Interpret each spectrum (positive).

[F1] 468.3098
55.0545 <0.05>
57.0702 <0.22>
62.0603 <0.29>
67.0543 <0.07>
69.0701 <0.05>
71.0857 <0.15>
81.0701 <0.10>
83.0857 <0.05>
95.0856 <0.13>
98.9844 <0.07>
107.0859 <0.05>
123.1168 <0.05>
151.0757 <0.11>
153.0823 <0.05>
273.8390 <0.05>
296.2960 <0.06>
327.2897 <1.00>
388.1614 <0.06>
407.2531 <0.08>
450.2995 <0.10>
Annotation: Fragments are those of a lysophosphatidylethanolamine. Mass fits LPE 17:0, C22H46NO7P, as [M+H]+. Retention time: 7.9 min.
Peaks:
m/z 55.0545 C4H7+
m/z 57.0702 C4H9+
m/z 62.0603 C2H8NO+
m/z 67.0543 C5H7+
m/z 69.0701 C5H9+
m/z 71.0857 C5H11+
m/z 81.0701 C6H9+
m/z 83.0857 C6H11+
m/z 95.0856 C7H11+
m/z 98.9844 H4O4P+
m/z 107.0859 C8H11+
m/z 123.1168 C9H15+
m/z 151.0757 C9H11O2+
m/z 296.2960 C19H38NO+
m/z 327.2897 C20H39O3+
m/z 407.2531 C20H40O6P+ (C2H7NO lost)
m/z 450.2995 C22H45NO6P+ (H2O lost)

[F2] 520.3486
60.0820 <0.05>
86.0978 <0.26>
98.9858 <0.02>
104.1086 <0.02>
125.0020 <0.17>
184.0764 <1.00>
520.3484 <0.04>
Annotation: Unassigned. Retention time: 7.3 min.

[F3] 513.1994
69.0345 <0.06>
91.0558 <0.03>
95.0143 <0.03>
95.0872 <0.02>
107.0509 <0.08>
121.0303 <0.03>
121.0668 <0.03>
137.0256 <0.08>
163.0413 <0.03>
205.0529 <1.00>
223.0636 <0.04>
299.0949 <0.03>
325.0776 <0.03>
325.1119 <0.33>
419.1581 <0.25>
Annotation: Unknown. Retention time: 6.5 min.

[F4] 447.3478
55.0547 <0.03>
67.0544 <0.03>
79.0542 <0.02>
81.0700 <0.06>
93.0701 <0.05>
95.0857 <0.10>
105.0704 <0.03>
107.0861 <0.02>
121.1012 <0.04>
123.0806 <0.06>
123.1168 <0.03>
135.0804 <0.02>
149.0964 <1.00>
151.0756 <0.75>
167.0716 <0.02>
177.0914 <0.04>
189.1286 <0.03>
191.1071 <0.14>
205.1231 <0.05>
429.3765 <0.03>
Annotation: The ion is C28H47O4+. Estimated probability 0.92. Retention time: 7.9 min.
Possible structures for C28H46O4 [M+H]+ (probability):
13'-Carboxy-gamma-tocopherol, Cc1c(O)cc2c(c1C)OC(C)(CCCC(C)CCCC(C)CCCC(C)C(=O)O)CC2, p=0.45
COc1cc(C)c2c(c1)CCC(C)(CCCC(C)CCCC(C)CCCC(C)C(=O)O)O2, p=0.05
something else, p=0.50
Peaks:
m/z 81.0700 C6H9+
m/z 93.0701 C7H9+
m/z 95.0857 C7H11+
m/z 123.0806 C8H11O+
m/z 149.0964 C10H13O+
m/z 151.0756 C9H11O2+
m/z 191.1071 C12H15O2+
m/z 205.1231 C13H17O2+

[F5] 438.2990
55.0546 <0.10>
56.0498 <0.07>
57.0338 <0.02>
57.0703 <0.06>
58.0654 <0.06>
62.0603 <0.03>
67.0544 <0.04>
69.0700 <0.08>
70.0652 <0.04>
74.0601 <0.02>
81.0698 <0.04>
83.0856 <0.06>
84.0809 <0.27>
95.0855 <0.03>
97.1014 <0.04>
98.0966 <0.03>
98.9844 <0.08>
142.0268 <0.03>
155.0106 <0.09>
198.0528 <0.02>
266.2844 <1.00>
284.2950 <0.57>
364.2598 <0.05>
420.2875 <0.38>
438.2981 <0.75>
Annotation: [M+H]+ of C21H44NO6P. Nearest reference: LPE O-16:1; the fit is partial. Class: ether lysophosphatidylethanolamine. Retention time: 7.9 min.
Peaks:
m/z 81.0698 C6H9+
m/z 83.0856 C6H11+
m/z 84.0809 C5H10N+
m/z 95.0855 C7H11+
m/z 97.1014 C7H13+
m/z 98.0966 C6H12N+
m/z 98.9844 H4O4P+
m/z 142.0268 C2H9NO4P+
m/z 155.0106 C3H8O5P+
m/z 198.0528 C5H13NO5P+
m/z 266.2844 C18H36N+
m/z 284.2950 C18H38NO+
m/z 364.2598 C18H39NO4P+ (C3H6O2 lost)
m/z 420.2875 C21H43NO5P+ (H2O lost)
m/z 438.2981 C21H45NO6P+ (precursor)

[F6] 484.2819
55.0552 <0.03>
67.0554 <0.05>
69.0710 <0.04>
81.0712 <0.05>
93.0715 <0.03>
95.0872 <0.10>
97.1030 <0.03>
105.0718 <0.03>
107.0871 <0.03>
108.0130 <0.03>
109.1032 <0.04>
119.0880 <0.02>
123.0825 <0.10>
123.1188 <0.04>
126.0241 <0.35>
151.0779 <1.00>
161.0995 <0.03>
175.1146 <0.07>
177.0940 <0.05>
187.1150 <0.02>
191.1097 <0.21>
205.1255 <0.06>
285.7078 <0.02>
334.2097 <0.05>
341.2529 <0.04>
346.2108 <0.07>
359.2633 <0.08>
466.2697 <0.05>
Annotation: Unknown. Retention time: 7.0 min.

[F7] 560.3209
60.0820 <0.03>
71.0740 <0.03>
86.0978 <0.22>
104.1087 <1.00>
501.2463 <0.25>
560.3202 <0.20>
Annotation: No annotation. Retention time: 7.8 min.

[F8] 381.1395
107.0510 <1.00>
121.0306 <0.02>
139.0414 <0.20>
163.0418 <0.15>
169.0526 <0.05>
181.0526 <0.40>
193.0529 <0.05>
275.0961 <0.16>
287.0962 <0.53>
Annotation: Unassigned. Retention time: 6.2 min.

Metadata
Organism: Mus musculus
Instrument: Q Exactive
Study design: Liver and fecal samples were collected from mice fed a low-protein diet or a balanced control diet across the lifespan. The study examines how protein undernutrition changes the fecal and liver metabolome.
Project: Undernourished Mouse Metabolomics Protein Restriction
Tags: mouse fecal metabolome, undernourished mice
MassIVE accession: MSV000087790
